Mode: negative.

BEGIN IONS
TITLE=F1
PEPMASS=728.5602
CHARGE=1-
728.5604 2 precursor
464.3141 5 C23H47NO6P-
446.3034 2
309.2799 1
281.2484 100 C18H33O2-
267.2690 2
196.0373 2
140.0105 3
78.9575 4
END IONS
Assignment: Likely formula C41H80NO7P ([M-H]-, ion C41H79NO7P-). Class: Glycerophospholipids. RT = 3.4 min Energy setting: 32.5.

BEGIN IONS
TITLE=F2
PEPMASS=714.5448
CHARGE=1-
714.5428 2 precursor
450.2992 4
432.2872 2
295.2639 3
281.2485 100 C18H33O2-
279.2328 4 C18H31O2-
269.2470 2
267.2323 3
253.2550 2
196.0375 3
140.0102 3
78.9575 4
END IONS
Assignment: Likely formula C40H78NO7P ([M-H]-, ion C40H77NO7P-). Class: Glycerophospholipids. RT = 3.4 min Energy setting: 32.5.

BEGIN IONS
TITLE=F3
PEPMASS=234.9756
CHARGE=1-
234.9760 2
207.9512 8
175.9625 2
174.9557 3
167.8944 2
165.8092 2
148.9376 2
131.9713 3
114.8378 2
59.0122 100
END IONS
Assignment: Unknown. RT = 3.7 min Energy setting: 32.5.

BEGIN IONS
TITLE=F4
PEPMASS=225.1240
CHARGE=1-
225.1243 100 precursor
182.1180 24 C10H16NO2-
87.0068 4
85.0024 4
84.9944 5
END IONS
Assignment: Likely formula C11H18N2O3 ([M-H]-, ion C11H17N2O3-). Class: Diazines. RT = 3.4 min Energy setting: 32.5.
Ranked candidates for C11H18N2O3 [M-H]-: pentobarbital, CCCC(C)C1(CC)C(=O)NC(=O)NC1=O (26%); Amobarbital, CCC1(CCC(C)C)C(=O)N=C(O)NC1=O (20%); 5-ethyl-5-pentan-3-yl-1,3-diazinane-2,4,6-trione, CCC(CC)C1(CC)C(=O)NC(=O)NC1=O (6%); 5-ethyl-5-pentyl-1,3-diazinane-2,4,6-trione, CCCCCC1(CC)C(=O)NC(=O)NC1=O (5%); 5-butyl-5-propyl-1,3-diazinane-2,4,6-trione, CCCCC1(CCC)C(=O)NC(=O)NC1=O (3%); not listed (40%)

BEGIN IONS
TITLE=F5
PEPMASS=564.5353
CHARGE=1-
564.5359 32 precursor
534.5242 12
516.5148 14 C35H66NO-
325.8152 6
324.2925 8
308.2954 100 C20H38NO-
283.2635 13 C18H35O2-
282.2805 18
265.2539 28
263.2382 17 C18H31O-
237.2224 25 C16H29O-
219.0115 6
114.9332 7
82.0219 5
END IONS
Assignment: Lipid Cer 36:1;O2 (C36H71NO3, [M-H]-), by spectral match. Class: ceramide. RT = 3.4 min Energy setting: 32.5.

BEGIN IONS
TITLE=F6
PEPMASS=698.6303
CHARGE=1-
638.6086 100 C40H80NO4-
506.4396 11 C28H60NO6-
394.3673 48 C25H48NO2-
382.3706 53
380.3543 30
364.3562 18 C24H46NO-
339.3266 33 C22H43O2-
338.3430 34
267.2326 36 C17H31O2-
255.2326 13 C16H31O2-
122.9949 8
113.0129 9
66.9091 10
61.9867 18
60.0642 8
59.0123 26
END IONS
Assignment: The ion is C42H84NO6-. Class: Sphingolipids. RT = 3.5 min Energy setting: 32.5.

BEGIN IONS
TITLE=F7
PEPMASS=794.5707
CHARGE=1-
480.3106 4
392.6896 1
380.6631 1
359.2974 1
333.2793 1
331.2643 100
311.2997 1
303.2339 2
287.2748 3
283.2642 54 C18H35O2-
281.2501 1
255.2329 2
196.0367 5 C5H11NO5P-
140.0105 9 C2H7NO4P-
132.8920 1
78.9575 6
59.0122 3
END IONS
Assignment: Lipid: PE 18:0_22:4 (C45H82NO8P, [M-H]-). RT = 3.4 min Energy setting: 32.5.

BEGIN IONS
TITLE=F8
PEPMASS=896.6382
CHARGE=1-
822.6578 32
780.5873 7 C45H83NO7P-
536.3709 12 C27H55NO7P-
532.6356 8
331.2655 57
311.2957 52
303.2332 100
285.0270 6
283.2632 32 C18H35O2-
168.0421 47 C4H11NO4P-
139.9768 6
120.8940 6
85.9055 6
78.9575 40
END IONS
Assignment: The ion is C50H91NO10P-. Class: Glycerophospholipids. RT = 3.4 min Energy setting: 32.5.

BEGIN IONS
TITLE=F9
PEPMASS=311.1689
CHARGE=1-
311.1687 100 precursor
197.0270 1 C9H9O3S-
184.0188 1
183.0111 9 C8H7O3S-
END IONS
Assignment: Likely formula C17H28O3S ([M-H]-, ion C17H27O3S-). Class: Benzene and substituted derivatives. RT = 4.0 min Energy setting: 32.5.
Ranked candidates for C17H28O3S [M-H]-: 4-undecan-3-ylbenzenesulfonic acid, CCCCCCCCC(CC)c1ccc(S(=O)(=O)O)cc1 (13%); 4-undecan-6-ylbenzenesulfonic acid, CCCCCC(CCCCC)c1ccc(S(=O)(=O)O)cc1 (11%); C11-LAS, CCCCCCC(CCCC)c1ccc(S(=O)(=O)O)cc1 (7%); 4-undecan-2-ylbenzenesulfonic acid, CCCCCCCCCC(C)c1ccc(S(=O)(=O)O)cc1 (7%); not listed (62%)

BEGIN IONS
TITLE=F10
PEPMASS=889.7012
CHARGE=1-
815.6644 92 C46H92N2O7P-
782.2837 5
760.3468 5
477.9496 6
270.8808 5
168.0420 100 C4H11NO4P-
122.9840 6 C2H4O4P-
78.9574 95
END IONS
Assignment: Lipid SM 42:1;O3 (C47H95N2O7P, [M+CH3COO]-); chains and positions are not fixed. RT = 3.4 min Energy setting: 32.5.

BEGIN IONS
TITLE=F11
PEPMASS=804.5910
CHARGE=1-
518.3552 5
492.3480 6
432.3135 5
357.2803 13
337.9891 4
331.2636 13 C22H35O2-
329.2481 30 C22H33O2-
303.2328 100 C20H31O2-
281.2488 4
259.2427 8 C19H31-
140.0104 15 C6H4O4-•
78.9575 23
59.0124 8
END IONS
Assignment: Likely formula C47H84NO7P ([M-H]-, ion C47H83NO7P-). Class: Glycerophospholipids. RT = 3.5 min Energy setting: 32.5.

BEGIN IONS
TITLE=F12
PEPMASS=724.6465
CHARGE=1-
664.6246 100 C42H82NO4-
628.6017 11 C42H78NO2-
420.3849 59
408.3839 72 C26H50NO2-
406.3705 30
390.3731 27 C26H48NO-
365.3438 39
364.3577 30 C24H46NO-
358.8559 9
292.3144 8
279.2324 16 C18H31O2-
267.2328 65 C17H31O2-
255.2328 20 C16H31O2-
225.2209 11 C15H29O-
89.0230 11
84.0826 7
72.0973 8
59.9575 6
59.0122 17
END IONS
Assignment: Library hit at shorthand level: Cer 42:1;O3 | C42H83NO4 | [M+CH3COO]-. (ceramide). RT = 3.5 min Energy setting: 32.5.

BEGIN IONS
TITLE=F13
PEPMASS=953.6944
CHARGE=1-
797.6523 20
771.0393 6
718.6338 7 C45H84NO5-
631.0464 6
398.3354 7
189.9043 6
168.0409 13
141.0156 100
83.8839 5
78.9576 11
END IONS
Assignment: The ion is C51H99N2NaO10P-. Another ion of the same compound would help confirm this. RT = 3.5 min Energy setting: 32.5.

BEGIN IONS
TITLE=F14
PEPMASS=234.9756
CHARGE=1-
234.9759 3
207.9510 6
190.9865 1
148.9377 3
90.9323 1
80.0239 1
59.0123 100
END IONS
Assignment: Unknown. RT = 3.9 min Energy setting: 32.5.

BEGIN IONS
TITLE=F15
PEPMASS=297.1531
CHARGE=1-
297.1528 100 precursor
267.1274 1
184.0196 1 C8H8O3S-•
183.0109 10 C8H7O3S-
119.0504 1 C8H7O-
89.8683 1
57.9627 1
END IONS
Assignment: Likely formula C16H26O3S ([M-H]-, ion C16H25O3S-). Class: Benzene and substituted derivatives. RT = 4.4 min Energy setting: 32.5.
Ranked candidates for C16H26O3S [M-H]-: 4-decan-3-ylbenzenesulfonic acid, CCCCCCCC(CC)c1ccc(S(=O)(=O)O)cc1 (18%); 4-decan-2-ylbenzenesulfonic acid, CCCCCCCCC(C)c1ccc(S(=O)(=O)O)cc1 (7%); 4-decylbenzenesulfonic acid, CCCCCCCCCCc1ccc(S(=O)(=O)O)cc1 (5%); 4-decan-5-ylbenzenesulfonic acid, CCCCCC(CCCC)c1ccc(S(=O)(=O)O)cc1 (4%); C10-LAS, CCCCCCC(CCC)c1ccc(S(=O)(=O)O)cc1 (4%); not listed (62%)

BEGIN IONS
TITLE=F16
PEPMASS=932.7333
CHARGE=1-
858.6960 7
620.4672 3
454.5159 3
395.3898 45
367.3564 3
283.2635 11 C18H35O2-
255.2328 100 C16H31O2-
168.0418 5 C4H11NO4P-
141.0160 2
125.0752 2
121.0751 2
78.9575 7
END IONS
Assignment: Fragments are those of a phosphatidylcholine. Mass fits PC 16:0_26:0, C50H100NO8P, as [M+CH3COO]-. RT = 3.7 min Energy setting: 32.5.

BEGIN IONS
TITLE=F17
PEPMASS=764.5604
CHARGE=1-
450.2961 8
331.2644 100
303.2322 31 C20H31O2-
287.2755 6
196.0369 5 C5H11NO5P-
140.0449 4
140.0104 7 C2H7NO4P-
79.9208 3
78.9575 13
77.9777 3
59.0124 4
END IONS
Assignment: Likely formula C44H80NO7P ([M-H]-, ion C44H79NO7P-). Class: Glycerophospholipids. RT = 3.4 min Energy setting: 32.5.

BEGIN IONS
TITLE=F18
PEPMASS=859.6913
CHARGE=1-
799.6713 37
785.6549 47
449.3139 1
295.8791 1
168.0421 84 C4H11NO4P-
122.9836 2
96.9681 1
78.9574 100
END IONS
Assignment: sphingomyelin; SM 42:1;O2; C47H95N2O6P; [M+HCOO]-. RT = 3.5 min Energy setting: 32.5.

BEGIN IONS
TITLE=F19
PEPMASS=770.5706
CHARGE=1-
744.8082 8
653.6479 9
311.2956 16 C20H39O2-
309.2812 45
307.2635 46 C20H35O2-
283.2644 22
281.2484 100 C18H33O2-
279.2331 64
196.0376 7 C5H11NO5P-
165.1013 6
140.0101 20 C6H4O4-•
129.8690 8
104.1367 5
78.9575 18
59.0122 5
END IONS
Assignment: Fragments are those of a phosphatidylethanolamine. Mass fits PE 38:2, C43H82NO8P, as [M-H]-. RT = 3.4 min Energy setting: 32.5.

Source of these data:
Species: Homo sapiens
MS platform: Thermo Q Exactive Orbitrap
Extract: methanol
Clinical group: healthy control
Material: whole blood
Method: reversed-phase C18, negative mode
Run details: disease state: Healthy control; chromatography: Reversed phase; Phenomenex Kinetex C18 (30 x 2.1mm,1.7um)
Study: Untargeted lipidomics characterization of blood samples from patients with maple syrup urine disease (MSUD) in comparison to healthy controls
